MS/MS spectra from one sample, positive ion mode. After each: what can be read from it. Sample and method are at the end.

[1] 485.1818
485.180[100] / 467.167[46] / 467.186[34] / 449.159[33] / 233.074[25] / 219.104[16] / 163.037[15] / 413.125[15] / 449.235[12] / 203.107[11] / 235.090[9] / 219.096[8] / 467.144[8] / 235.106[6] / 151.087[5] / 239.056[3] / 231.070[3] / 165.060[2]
Unassigned. It comes off at 5.3 min.

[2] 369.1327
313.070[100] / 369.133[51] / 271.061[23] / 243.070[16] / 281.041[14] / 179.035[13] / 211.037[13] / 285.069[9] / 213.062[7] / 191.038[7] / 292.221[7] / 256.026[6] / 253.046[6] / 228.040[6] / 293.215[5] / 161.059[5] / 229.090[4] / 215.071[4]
Ion C21H21O6+, likely [M+H]+ of C21H20O6; structure open. (p = 0.95). It comes off at 5.3 min.
Candidates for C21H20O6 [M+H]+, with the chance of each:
- 0.29 Glycycoumarin, COc1c(CC=C(C)C)c(O)cc2oc(=O)c(-c3ccc(O)cc3O)cc12
- 0.08 Glicoricone, COc1c(CC=C(C)C)c(O)cc(O)c1-c1coc2cc(O)ccc2c1=O
- 0.06 7-O-Methylluteone, COc1cc2occ(-c3ccc(O)cc3O)c(=O)c2c(O)c1CC=C(C)C
- 0.05 COc1cc(O)c(CC=C(C)C)c(O)c1-c1coc2cc(O)ccc2c1=O (in silico)
- 0.04 COc1cc(-c2coc3c(CC=C(C)C)c(O)ccc3c2=O)c(O)cc1O (in silico)
- 0.48 none of these
Fragment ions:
- m/z 369.133 C21H21O6+ (precursor)
- m/z 313.070 C17H13O6+ (C4H8 lost)
- m/z 271.061 C15H11O5+ (C6H10O lost)
- m/z 211.037 C13H7O3+
- m/z 179.035 C9H7O4+
- m/z 161.059 C10H9O2+

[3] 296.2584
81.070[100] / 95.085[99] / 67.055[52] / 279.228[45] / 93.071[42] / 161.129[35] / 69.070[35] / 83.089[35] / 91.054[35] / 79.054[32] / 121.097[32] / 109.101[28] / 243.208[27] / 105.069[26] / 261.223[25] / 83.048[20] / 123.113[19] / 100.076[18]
Ion formula C18H34NO2+; adduct and structure open. (p = 1.00). It comes off at 5.4 min.
Fragment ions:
- m/z 261.223 C18H29O+ (H2O + NH3 lost)
- m/z 109.101 C8H13+
- m/z 105.069 C8H9+
- m/z 100.076 C5H10NO+
- m/z 95.085 C7H11+
- m/z 93.071 C7H9+
- m/z 91.054 C7H7+
- m/z 83.048 C5H7O+
- m/z 81.070 C6H9+
- m/z 79.054 C6H7+
- m/z 69.070 C5H9+
- m/z 67.055 C5H7+

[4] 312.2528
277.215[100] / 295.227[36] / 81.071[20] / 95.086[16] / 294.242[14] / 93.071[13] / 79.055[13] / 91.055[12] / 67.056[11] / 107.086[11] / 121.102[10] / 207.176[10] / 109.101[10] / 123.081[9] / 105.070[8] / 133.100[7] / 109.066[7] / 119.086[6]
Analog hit: 5-(1,2,4a,5-tetramethyl-7-oxo-3,4,8,8a-tetrahydro-2H-naphthalen-1-yl)-3-methylpentanoic acid | CC1=CC(=O)CC2C1(C)CCC(C)C2(C)CCC(C)CC(=O)O | [M+NH4]+ | delta -26.0157 | -C2H2. Formula C18H30O3, [M+NH4]+. The formula is firmer than the structure. It comes off at 5.4 min.
Fragment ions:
- m/z 295.227 C18H31O3+ (NH3 lost)
- m/z 277.215 C18H29O2+ (H2O + NH3 lost)
- m/z 133.100 C10H13+
- m/z 123.081 C8H11O+
- m/z 121.102 C9H13+
- m/z 119.086 C9H11+
- m/z 109.101 C8H13+
- m/z 109.066 C7H9O+
- m/z 107.086 C8H11+
- m/z 105.070 C8H9+
- m/z 95.086 C7H11+
- m/z 93.071 C7H9+
- m/z 91.055 C7H7+
- m/z 81.071 C6H9+
- m/z 79.055 C6H7+
- m/z 67.056 C5H7+

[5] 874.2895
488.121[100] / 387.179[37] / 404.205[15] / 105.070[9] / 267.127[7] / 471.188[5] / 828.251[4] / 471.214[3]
Unknown. It comes off at 5.4 min.

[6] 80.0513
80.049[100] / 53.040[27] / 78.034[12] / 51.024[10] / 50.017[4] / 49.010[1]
Ion formula C5H6N+; adduct and structure open. Likely class: Pyridines and derivatives. (p = 0.91). It comes off at 5.5 min.
Fragment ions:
- m/z 80.049 C5H6N+ (precursor)
- m/z 53.040 C4H5+ (HCN lost)
- m/z 51.024 C4H3+ (CH3N lost)

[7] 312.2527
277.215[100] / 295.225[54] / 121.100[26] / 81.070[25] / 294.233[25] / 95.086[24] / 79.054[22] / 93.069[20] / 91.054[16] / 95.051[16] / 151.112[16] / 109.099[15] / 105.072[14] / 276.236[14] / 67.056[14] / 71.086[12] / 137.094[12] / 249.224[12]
Ion formula C18H34NO3+; adduct and structure open. (p = 1.00). It comes off at 5.5 min.
Fragment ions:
- m/z 295.225 C18H31O3+ (NH3 lost)
- m/z 277.215 C18H29O2+ (H2O + NH3 lost)
- m/z 249.224 C17H29O+ (CH5NO2 lost)
- m/z 151.112 C10H15O+
- m/z 121.100 C9H13+
- m/z 95.086 C7H11+
- m/z 95.051 C6H7O+
- m/z 93.069 C7H9+
- m/z 91.054 C7H7+
- m/z 81.070 C6H9+
- m/z 79.054 C6H7+
- m/z 71.086 C5H11+
- m/z 67.056 C5H7+

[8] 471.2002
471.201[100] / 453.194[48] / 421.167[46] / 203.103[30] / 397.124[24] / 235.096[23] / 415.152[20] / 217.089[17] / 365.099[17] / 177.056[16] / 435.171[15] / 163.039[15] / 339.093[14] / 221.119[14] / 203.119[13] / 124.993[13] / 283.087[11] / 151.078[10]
No annotation. It comes off at 5.5 min.

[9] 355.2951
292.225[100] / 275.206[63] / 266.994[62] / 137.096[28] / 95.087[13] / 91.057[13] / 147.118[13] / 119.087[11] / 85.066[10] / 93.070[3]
Ion formula C20H39N2O3+; adduct and structure open. Another ion of the same compound would help confirm this. (p = 0.95). It comes off at 5.6 min.
Fragment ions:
- m/z 292.225 C18H30NO2+ (C2H9NO lost)
- m/z 147.118 C11H15+
- m/z 137.096 C9H13O+
- m/z 119.087 C9H11+
- m/z 95.087 C7H11+
- m/z 85.066 C5H9O+

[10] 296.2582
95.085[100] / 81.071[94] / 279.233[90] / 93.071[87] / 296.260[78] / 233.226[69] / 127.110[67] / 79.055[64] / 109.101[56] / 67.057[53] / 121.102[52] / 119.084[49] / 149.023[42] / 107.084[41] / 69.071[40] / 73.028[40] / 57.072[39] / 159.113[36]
Ion formula C18H34NO2+; adduct and structure open. (p = 1.00). It comes off at 5.6 min.
Fragment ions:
- m/z 296.260 C18H34NO2+ (precursor)
- m/z 279.233 C18H31O2+ (NH3 lost)
- m/z 233.226 C17H29+ (CH5NO2 lost)
- m/z 127.110 C8H15O+
- m/z 121.102 C9H13+
- m/z 109.101 C8H13+
- m/z 95.085 C7H11+
- m/z 93.071 C7H9+
- m/z 81.071 C6H9+
- m/z 79.055 C6H7+
- m/z 73.028 C3H5O2+
- m/z 69.071 C5H9+

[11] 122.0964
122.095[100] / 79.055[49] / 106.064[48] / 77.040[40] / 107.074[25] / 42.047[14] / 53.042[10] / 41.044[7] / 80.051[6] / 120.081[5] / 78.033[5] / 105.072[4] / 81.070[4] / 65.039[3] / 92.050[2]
Ion C8H12N+, likely [M+H]+ of C8H11N; structure open. Likely class: Pyridines and derivatives. (p = 0.95). It comes off at 5.7 min.
Candidates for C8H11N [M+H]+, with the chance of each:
- 0.29 2,4,6-Trimethylpyridine, Cc1cc(C)nc(C)c1
- 0.06 2,3,6-trimethylpyridine, Cc1ccc(C)c(C)n1
- 0.65 none of these
Fragment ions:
- m/z 122.095 C8H12N+ (precursor)
- m/z 106.064 C7H8N+ (CH4 lost)
- m/z 92.050 C6H6N+ (C2H6 lost)
- m/z 81.070 C6H9+ (C2H3N lost)
- m/z 80.051 C5H6N+ (C3H6 lost)
- m/z 79.055 C6H7+ (C2H5N lost)
- m/z 78.033 C5H4N+ (C3H8 lost)
- m/z 77.040 C6H5+ (C2H7N lost)
- m/z 65.039 C5H5+ (C3H7N lost)

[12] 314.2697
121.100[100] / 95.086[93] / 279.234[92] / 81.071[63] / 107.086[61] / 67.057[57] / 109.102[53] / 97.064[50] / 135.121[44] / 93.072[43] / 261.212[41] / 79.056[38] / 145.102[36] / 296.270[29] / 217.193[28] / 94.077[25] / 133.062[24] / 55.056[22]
Ion formula C18H36NO3+; adduct and structure open. (p = 0.92). It comes off at 5.7 min.
Fragment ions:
- m/z 279.234 C18H31O2+ (H2O + NH3 lost)
- m/z 145.102 C11H13+
- m/z 121.100 C9H13+
- m/z 109.102 C8H13+
- m/z 107.086 C8H11+
- m/z 97.064 C6H9O+
- m/z 95.086 C7H11+
- m/z 81.071 C6H9+

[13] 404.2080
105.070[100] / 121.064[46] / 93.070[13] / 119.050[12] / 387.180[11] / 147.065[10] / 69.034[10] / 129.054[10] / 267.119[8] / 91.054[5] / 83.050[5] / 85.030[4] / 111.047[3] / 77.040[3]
Ion formula C22H30NO6+; adduct and structure open. (p = 1.00). It comes off at 5.7 min.
Fragment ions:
- m/z 387.180 C22H27O6+ (NH3 lost)
- m/z 147.065 C6H11O4+
- m/z 129.054 C6H9O3+
- m/z 121.064 C8H9O+
- m/z 119.050 C8H7O+
- m/z 105.070 C8H9+
- m/z 93.070 C7H9+
- m/z 91.054 C7H7+
- m/z 83.050 C5H7O+
- m/z 69.034 C4H5O+

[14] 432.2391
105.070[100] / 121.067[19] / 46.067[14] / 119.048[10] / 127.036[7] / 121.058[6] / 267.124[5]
Ion C24H34NO6+, likely [M+NH4]+ of C24H30O6; structure open. (p = 0.95). It comes off at 5.7 min.
Fragment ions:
- m/z 267.124 C14H19O5+
- m/z 119.048 C8H7O+
- m/z 105.070 C8H9+

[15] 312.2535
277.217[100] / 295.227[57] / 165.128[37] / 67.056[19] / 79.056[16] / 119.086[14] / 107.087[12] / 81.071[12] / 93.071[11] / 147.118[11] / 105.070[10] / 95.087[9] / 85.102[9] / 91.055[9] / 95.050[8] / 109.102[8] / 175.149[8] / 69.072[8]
Ion C18H34NO3+, likely [M+NH4]+ of C18H30O3; structure open. (p = 0.73). It comes off at 5.7 min.
Candidates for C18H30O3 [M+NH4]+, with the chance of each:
- 0.42 8-(5-hexylfuran-2-yl)octanoic acid, CCCCCCc1ccc(CCCCCCCC(=O)O)o1
- 0.04 5-pentyl-2-furannonanoic acid, CCCCCc1ccc(CCCCCCCCC(=O)O)o1
- 0.54 none of these
Fragment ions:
- m/z 295.227 C18H31O3+ (NH3 lost)
- m/z 277.217 C18H29O2+ (H2O + NH3 lost)
- m/z 165.128 C11H17O+
- m/z 147.118 C11H15+
- m/z 119.086 C9H11+
- m/z 109.102 C8H13+
- m/z 105.070 C8H9+
- m/z 95.087 C7H11+
- m/z 95.050 C6H7O+
- m/z 93.071 C7H9+
- m/z 91.055 C7H7+
- m/z 85.102 C6H13+
- m/z 81.071 C6H9+
- m/z 67.056 C5H7+

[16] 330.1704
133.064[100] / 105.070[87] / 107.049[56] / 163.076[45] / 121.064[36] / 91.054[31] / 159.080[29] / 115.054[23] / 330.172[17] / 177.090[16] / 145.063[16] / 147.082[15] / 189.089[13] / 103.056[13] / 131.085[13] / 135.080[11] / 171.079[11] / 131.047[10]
C19H20O4, [M+NH4]+: 2,2`-{Methylenebis[(4,1-phenylene)oxymethylene]}bis(oxirane) or an isomer (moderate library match). c1cc(OCC2CO2)ccc1Cc1ccc(OCC2CO2)cc1. It comes off at 5.7 min.
Fragment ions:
- m/z 330.172 C19H24NO4+ (precursor)
- m/z 171.079 C12H11O+
- m/z 163.076 C10H11O2+
- m/z 159.080 C11H11O+
- m/z 147.082 C10H11O+
- m/z 133.064 C9H9O+
- m/z 121.064 C8H9O+
- m/z 115.054 C9H7+
- m/z 107.049 C7H7O+
- m/z 91.054 C7H7+

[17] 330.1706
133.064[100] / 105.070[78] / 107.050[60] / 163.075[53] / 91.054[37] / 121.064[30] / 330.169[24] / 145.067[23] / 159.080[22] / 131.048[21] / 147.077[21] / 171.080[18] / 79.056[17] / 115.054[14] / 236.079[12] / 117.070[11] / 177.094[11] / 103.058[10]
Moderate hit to 2,2`-{Methylenebis[(4,1-phenylene)oxymethylene]}bis(oxirane), c1cc(OCC2CO2)ccc1Cc1ccc(OCC2CO2)cc1; C19H20O4 as [M+NH4]+. The formula is firmer than the structure. It comes off at 5.9 min.
Fragment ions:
- m/z 330.169 C19H24NO4+ (precursor)
- m/z 171.080 C12H11O+
- m/z 163.075 C10H11O2+
- m/z 159.080 C11H11O+
- m/z 133.064 C9H9O+
- m/z 121.064 C8H9O+
- m/z 117.070 C9H9+
- m/z 115.054 C9H7+
- m/z 107.050 C7H7O+
- m/z 91.054 C7H7+
- m/z 79.056 C6H7+

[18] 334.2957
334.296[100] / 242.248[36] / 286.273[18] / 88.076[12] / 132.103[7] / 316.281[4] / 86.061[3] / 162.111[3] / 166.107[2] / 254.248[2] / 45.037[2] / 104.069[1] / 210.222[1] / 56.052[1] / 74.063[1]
Ion C18H40NO4+, likely [M+H]+ of C18H39NO4; structure open. Likely class: Organonitrogen compounds. (p = 0.93). It comes off at 5.9 min.
Candidates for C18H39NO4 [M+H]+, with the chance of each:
- 0.12 CCCCCCCCCCCC[N+]([O-])(CCO)CCOCCO (in silico)
- 0.11 3-[2,3-dihydroxypropyl(dodecyl)amino]propane-1,2-diol, CCCCCCCCCCCCN(CC(O)CO)CC(O)CO
- 0.77 none of these
Fragment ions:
- m/z 334.296 C18H40NO4+ (precursor)
- m/z 286.273 C17H36NO2+ (CH4O2 lost)
- m/z 254.248 C16H32NO+ (C2H8O3 lost)
- m/z 242.248 C15H32NO+ (C3H8O3 lost)
- m/z 166.107 C6H16NO4+
- m/z 162.111 C7H16NO3+
- m/z 132.103 C6H14NO2+
- m/z 88.076 C4H10NO+
- m/z 86.061 C4H8NO+

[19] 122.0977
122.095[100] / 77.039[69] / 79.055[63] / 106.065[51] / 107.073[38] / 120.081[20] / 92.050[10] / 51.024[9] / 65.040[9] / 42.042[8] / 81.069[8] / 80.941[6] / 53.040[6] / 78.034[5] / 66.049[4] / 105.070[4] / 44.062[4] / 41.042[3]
Ion C8H12N+, likely [M+H]+ of C8H11N; structure open. Likely class: Pyridines and derivatives. (p = 0.98). It comes off at 5.9 min.
Candidates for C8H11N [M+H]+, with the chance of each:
- 0.15 2,4,6-Trimethylpyridine, Cc1cc(C)nc(C)c1
- 0.06 2,3,6-trimethylpyridine, Cc1ccc(C)c(C)n1
- 0.04 2,3,5-Trimethylpyridine, Cc1cnc(C)c(C)c1
- 0.75 none of these
Fragment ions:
- m/z 122.095 C8H12N+ (precursor)
- m/z 106.065 C7H8N+ (CH4 lost)
- m/z 105.070 C8H9+ (NH3 lost)
- m/z 92.050 C6H6N+ (C2H6 lost)
- m/z 81.069 C6H9+ (C2H3N lost)
- m/z 79.055 C6H7+ (C2H5N lost)
- m/z 78.034 C5H4N+ (C3H8 lost)
- m/z 77.039 C6H5+ (C2H7N lost)
- m/z 53.040 C4H5+ (C4H7N lost)
- m/z 51.024 C4H3+ (C4H9N lost)

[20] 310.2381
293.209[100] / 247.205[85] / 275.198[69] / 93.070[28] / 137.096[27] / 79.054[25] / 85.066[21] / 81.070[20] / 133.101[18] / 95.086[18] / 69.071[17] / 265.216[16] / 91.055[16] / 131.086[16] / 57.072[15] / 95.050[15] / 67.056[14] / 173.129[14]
Ion formula C18H32NO3+; adduct and structure open. (p = 0.99). It comes off at 5.9 min.
Fragment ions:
- m/z 293.209 C18H29O3+ (NH3 lost)
- m/z 265.216 C17H29O2+ (CH3NO lost)
- m/z 247.205 C17H27O+ (CH5NO2 lost)
- m/z 137.096 C9H13O+
- m/z 133.101 C10H13+
- m/z 131.086 C10H11+
- m/z 95.086 C7H11+
- m/z 95.050 C6H7O+
- m/z 93.070 C7H9+
- m/z 91.055 C7H7+
- m/z 85.066 C5H9O+
- m/z 81.070 C6H9+
- m/z 79.054 C6H7+

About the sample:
Source given for the study: unidentified soil organisms
Mass spectrometer: TripleTOF 5600
Sample: method: positive mode, TripleTOF 5600; material: soil
Title: Nitrogen deposition soil samples
